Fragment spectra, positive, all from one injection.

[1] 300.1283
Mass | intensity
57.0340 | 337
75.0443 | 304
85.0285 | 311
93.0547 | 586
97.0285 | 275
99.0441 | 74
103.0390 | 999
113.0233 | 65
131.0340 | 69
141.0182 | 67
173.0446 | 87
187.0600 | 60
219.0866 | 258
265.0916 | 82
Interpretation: Ion C10H22NO9+, likely [M+NH4]+ of C10H18O9; structure open. RT = 19 s.
Assigned peaks: 57.0340 C3H5O+; 75.0443 C3H7O2+; 85.0285 C4H5O2+; 93.0547 C3H9O3+; 97.0285 C5H5O2+; 99.0441 C5H7O2+; 103.0390 C4H7O3+; 113.0233 C5H5O3+; 131.0340 C5H7O4+; 141.0182 C6H5O4+; 173.0446 C7H9O5+; 187.0600 C8H11O5+; 219.0866 C9H15O6+; 265.0916 C10H17O8+

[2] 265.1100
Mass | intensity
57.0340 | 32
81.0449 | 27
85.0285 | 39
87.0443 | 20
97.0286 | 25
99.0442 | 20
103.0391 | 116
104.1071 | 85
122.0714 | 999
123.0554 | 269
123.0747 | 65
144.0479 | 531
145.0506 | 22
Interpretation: Ion formula C12H17N4OS+; adduct and structure open. Likely class: Diazines. RT = 20 s.
Assigned peaks: 122.0714 C6H8N3+; 123.0554 C6H7N2O+; 144.0479 C6H10NOS+

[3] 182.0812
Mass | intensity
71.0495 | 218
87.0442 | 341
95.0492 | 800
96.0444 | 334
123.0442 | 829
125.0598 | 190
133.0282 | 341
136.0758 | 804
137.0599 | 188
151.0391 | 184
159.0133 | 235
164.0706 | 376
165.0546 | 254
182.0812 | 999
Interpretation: Ion C9H12NO3+, likely [M+H]+ of C9H11NO3; structure open. RT = 21 s.
Assigned peaks: 71.0495 C4H7O+; 87.0442 C4H7O2+; 95.0492 C6H7O+; 96.0444 C5H6NO+; 123.0442 C7H7O2+; 125.0598 C7H9O2+; 133.0282 C8H5O2+; 136.0758 C8H10NO+; 137.0599 C8H9O2+; 151.0391 C8H7O3+; 164.0706 C9H10NO2+; 165.0546 C9H9O3+; 182.0812 precursor
Ranked candidates for C9H11NO3 [M+H]+: Tyrosine, NC(Cc1ccc(O)cc1)C(=O)O, p=0.16; 3-methyl-2,4-dihydro-1,3-benzoxazine-2,4-diol, CN1C(O)Oc2ccccc2C1O, p=0.07; other, p=0.77

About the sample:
Organism or sample type: Homo sapiens
MS platform: Q Exactive
Time: day 7
Extract: ethanol-water (9:1)
Material: oral cavity swab
Method: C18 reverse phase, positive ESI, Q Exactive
